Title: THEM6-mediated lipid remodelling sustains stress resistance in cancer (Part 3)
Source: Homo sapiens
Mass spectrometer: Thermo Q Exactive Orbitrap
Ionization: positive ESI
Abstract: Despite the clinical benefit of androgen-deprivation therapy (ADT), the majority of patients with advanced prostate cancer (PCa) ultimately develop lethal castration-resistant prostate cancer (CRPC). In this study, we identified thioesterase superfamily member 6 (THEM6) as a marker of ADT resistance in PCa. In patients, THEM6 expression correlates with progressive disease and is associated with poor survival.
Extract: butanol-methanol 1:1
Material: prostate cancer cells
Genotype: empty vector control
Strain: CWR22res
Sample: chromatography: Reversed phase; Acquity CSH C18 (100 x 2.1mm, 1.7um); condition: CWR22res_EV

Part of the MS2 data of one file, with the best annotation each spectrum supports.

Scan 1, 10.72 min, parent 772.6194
Top, > 50 %: m/z 184.0726 [C5H15NO4P+]
Mid, 4–15 %: m/z 631.5634 [C41H75O4+],772.6163 [precursor]
Which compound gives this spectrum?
ether phosphatidylcholine; PC O-36:2; C44H86NO7P; [M+H]+.

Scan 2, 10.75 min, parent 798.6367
Top, > 50 %: m/z 184.0725 [C5H15NO4P+]
What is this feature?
[M+H]+ of PC O-38:3, C46H88NO7P (rule-based lipid annotation).

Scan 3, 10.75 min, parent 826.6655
Top, > 50 %: m/z 184.0727 [C5H15NO4P+]
Mid, 4–15 %: m/z 826.6600 [precursor]
Identity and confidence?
ether phosphatidylcholine; PC O-40:3; C48H92NO7P; [M+H]+. Only the total of carbons and double bonds is known.

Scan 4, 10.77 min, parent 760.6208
Top, > 50 %: m/z 184.0726 [C5H15NO4P+]
Mid, 4–15 %: m/z 299.0610,300.0612,301.0592,429.0889
What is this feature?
Level 3: PC O-35:1 | C43H86NO7P | [M+H]+. Only the total of carbons and double bonds is known.

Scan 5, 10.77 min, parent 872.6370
Top, > 50 %: m/z 687.6279 [C45H83O4+]
High, 15–50 %: m/z 184.0733
Mid, 4–15 %: m/z 61.0131,76.0741,154.8160,293.9722,331.8465,343.3900,431.1761,856.8602
Identity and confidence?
Fragments are those of a phosphatidylserine. Mass fits PS 42:2, C48H90NO10P, as [M+H]+. Sum composition; the individual chains are not resolved.

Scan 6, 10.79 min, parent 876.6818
Top, > 50 %: m/z 184.0727 [C5H15NO4P+]
Mid, 4–15 %: m/z 76.9831,86.0284,145.0589,316.0873,406.9466,698.3228
Annotation?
Level 3: PC O-44:6 | C52H94NO7P | [M+H]+.

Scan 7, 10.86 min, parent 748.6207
Top, > 50 %: m/z 184.0727 [C5H15NO4P+]
Mid, 4–15 %: m/z 748.6227 [precursor]
What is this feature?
ether phosphatidylcholine; PC O-34:0; C42H86NO7P; [M+H]+.

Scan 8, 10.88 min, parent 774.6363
Top, > 50 %: m/z 184.0727 [C5H15NO4P+]
Mid, 4–15 %: m/z 382.8635,774.6271 [precursor]
Annotation?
Lipid: PC O-36:1 (C44H88NO7P, [M+H]+).

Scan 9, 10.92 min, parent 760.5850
Top, > 50 %: m/z 184.0726 [C5H15NO4P+]
Mid, 4–15 %: m/z 93.0530,250.7859,360.8121,373.2388,521.7623,715.0964,740.1284
Identity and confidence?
PC 34:1, C42H82NO8P, [M+H]+; phosphatidylcholine by its class-specific fragments.

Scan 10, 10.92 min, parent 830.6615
Top, > 50 %: m/z 184.0728 [C5H15NO4P+]
Mid, 4–15 %: m/z 74.9768,119.9042,216.7894,243.8236,265.3066,272.7542,572.7060,687.1863,734.9902,739.2173
Annotation?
Fragments are those of a phosphatidylcholine. Mass fits PC 39:1, C47H92NO8P, as [M+H]+.

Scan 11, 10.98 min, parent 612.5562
Top, > 50 %: m/z 313.2724 [C19H37O3+],339.2880 [C21H39O3+],577.5156 [C37H69O4+ loss of H2O + NH3]
High, 15–50 %: m/z 341.3034 [C21H41O3+]
Mid, 4–15 %: m/z 138.9496,311.2563 [C19H35O3+],357.8579,381.9568,553.5105
Identity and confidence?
Level 3: DG 16:0_18:1 | C37H70O5 | [M+NH4]+. Double-bond positions are not determined.

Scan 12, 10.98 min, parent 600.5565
Top, > 50 %: m/z 313.2722 [C19H37O3+],327.2877 [C20H39O3+],565.5186 [C36H69O4+ loss of H2O + NH3]
High, 15–50 %: m/z 107.0811,404.8432
Mid, 4–15 %: m/z 57.0568,185.0257,425.4874
Best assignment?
[M+NH4]+ of DG 16:0_17:0, C36H70O5 (rule-based lipid annotation).

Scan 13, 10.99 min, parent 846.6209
Top, > 50 %: m/z 661.6102 [C43H81O4+]
Mid, 4–15 %: m/z 64.0190,89.9807,631.5380 [C37H76O5P+],767.0070
What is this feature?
phosphatidylserine; PS 40:1; C46H88NO10P; [M+H]+. Only the total of carbons and double bonds is known.

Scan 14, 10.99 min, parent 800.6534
Top, > 50 %: m/z 184.0728 [C5H15NO4P+]
High, 15–50 %: m/z 659.5920
Mid, 4–15 %: m/z 122.8528,245.0820,274.9939,544.4654,602.5839 [C40H76NO2+],736.0286
Identity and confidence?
Lipid: PC O-38:2 (C46H90NO7P, [M+H]+).

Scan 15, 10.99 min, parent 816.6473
Top, > 50 %: m/z 184.0727 [C5H15NO4P+]
Mid, 4–15 %: m/z 185.0762
Best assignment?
Likely formula C46H90NO8P ([M+H]+, ion C46H91NO8P+). Confidence 1.00.

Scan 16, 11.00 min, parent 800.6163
Top, > 50 %: m/z 184.0725 [C5H15NO4P+],659.5966 [C43H79O4+]
Mid, 4–15 %: m/z 56.0591,113.8697,223.9439,444.8704,474.4899
Annotation?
The ion is C45H87NO8P+. Confidence 0.92.

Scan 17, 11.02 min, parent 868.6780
Top, > 50 %: m/z 184.0727 [C5H15NO4P+]
Mid, 4–15 %: m/z 72.0480,78.0933,205.7723,307.1057,401.1360,468.3470 [C30H46NO3+],602.9558
What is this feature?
Fragments are those of a phosphatidylcholine. Mass fits PC 42:3, C50H94NO8P, as [M+H]+. Only the total of carbons and double bonds is known.

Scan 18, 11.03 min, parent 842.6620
Top, > 50 %: m/z 184.0726 [C5H15NO4P+]
Mid, 4–15 %: m/z 842.6601 [precursor]
Identity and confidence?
Level 3: PC 40:2 | C48H92NO8P | [M+H]+.

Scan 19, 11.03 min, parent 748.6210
Top, > 50 %: m/z 184.0728 [C5H15NO4P+]
Mid, 4–15 %: m/z 748.6130 [precursor]
Identity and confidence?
[M+H]+ of PC O-34:0, C42H86NO7P (rule-based lipid annotation).

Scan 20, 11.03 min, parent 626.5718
Top, > 50 %: m/z 327.2896 [C23H37N+•],339.2877 [C21H39O3+],591.5310 [C38H71O4+ loss of H2O + NH3]
High, 15–50 %: m/z 317.7854,339.2539,402.8093,415.0855,486.2211,489.6798,528.2684
What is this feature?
The ion is C38H76NO5+. Confidence 1.00.

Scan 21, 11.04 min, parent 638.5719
Top, > 50 %: m/z 339.2875 [C21H39O3+],341.3036 [C21H41O3+],603.5311 [C39H71O4+ loss of H2O + NH3]
High, 15–50 %: m/z 337.2727 [C21H37O3+]
Mid, 4–15 %: m/z 313.2741 [C22H35N+•],395.1125,526.3701
Identity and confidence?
Lipid: DG 36:2 (C39H72O5, [M+NH4]+).

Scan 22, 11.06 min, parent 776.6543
Top, > 50 %: m/z 184.0728 [C5H15NO4P+]
Mid, 4–15 %: m/z 635.5821
Best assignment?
ether phosphatidylcholine; PC O-36:0; C44H90NO7P; [M+H]+.

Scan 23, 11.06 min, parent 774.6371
Top, > 50 %: m/z 184.0727 [C5H15NO4P+],633.5794 [C41H77O4+]
High, 15–50 %: m/z 382.8657
Mid, 4–15 %: m/z 106.8858,139.8199,150.1033,225.9919,304.8417,322.9398,774.6308 [precursor]
Which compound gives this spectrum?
ether phosphatidylcholine; PC O-36:1; C44H88NO7P; [M+H]+.

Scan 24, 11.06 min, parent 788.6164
Top, > 50 %: m/z 184.0727 [C5H15NO4P+]
Identity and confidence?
PC 36:1, C44H86NO8P, [M+H]+; phosphatidylcholine by its class-specific fragments. Only the total of carbons and double bonds is known.

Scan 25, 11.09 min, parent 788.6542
Top, > 50 %: m/z 184.0726 [C5H15NO4P+]
Annotation?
Lipid: PC O-37:1 (C45H90NO7P, [M+H]+).

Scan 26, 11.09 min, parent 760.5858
Top, > 50 %: m/z 184.0728 [C5H15NO4P+]
Mid, 4–15 %: m/z 85.9072,235.2979,353.1996,473.0067
What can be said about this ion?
Lipid: PC 34:1 (C42H82NO8P, [M+H]+).

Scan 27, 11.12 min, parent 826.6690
Top, > 50 %: m/z 184.0727 [C5H15NO4P+]
Mid, 4–15 %: m/z 335.9059,609.1929,685.6022,826.6613 [precursor]
Best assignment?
ether phosphatidylcholine; PC O-40:3; C48H92NO7P; [M+H]+.

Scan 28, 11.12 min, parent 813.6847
Top, > 50 %: m/z 184.0728 [C5H15NO4P+]
Mid, 4–15 %: m/z 169.1456,391.9115,502.8800,598.7966,710.9351
Identity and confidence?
[M+H]+ of SM 42:2;O2, C47H93N2O6P (rule-based lipid annotation).

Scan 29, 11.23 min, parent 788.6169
Top, > 50 %: m/z 184.0728 [C5H15NO4P+]
Mid, 4–15 %: m/z 73.9350,156.1675,185.0783,190.8451,541.7525,579.7068
Annotation?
Fragments are those of a phosphatidylcholine. Mass fits PC 36:1, C44H86NO8P, as [M+H]+.

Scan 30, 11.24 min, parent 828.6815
Top, > 50 %: m/z 184.0728 [C5H15NO4P+]
Mid, 4–15 %: m/z 828.6802 [precursor]
Best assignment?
Likely formula C48H94NO7P ([M+H]+, ion C48H95NO7P+). Confidence 1.00.

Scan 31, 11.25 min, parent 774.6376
Top, > 50 %: m/z 184.0726 [C5H15NO4P+]
High, 15–50 %: m/z 382.8674
Mid, 4–15 %: m/z 64.0948,213.1082,532.0519,667.1140
What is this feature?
ether phosphatidylcholine; PC O-36:1; C44H88NO7P; [M+H]+. Only the total of carbons and double bonds is known.

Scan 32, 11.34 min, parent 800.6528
Top, > 50 %: m/z 184.0729 [C5H15NO4P+]
Mid, 4–15 %: m/z 336.1116,340.2282,621.0085,656.0598,722.8162,781.6180,799.1389
Which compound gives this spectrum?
Level 3: PC O-38:2 | C46H90NO7P | [M+H]+.

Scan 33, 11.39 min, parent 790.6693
Top, > 50 %: m/z 184.0728 [C5H15NO4P+]
Mid, 4–15 %: m/z 212.1297,316.0606,414.2513
Which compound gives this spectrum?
Lipid: PC O-37:0 (C45H92NO7P, [M+H]+).
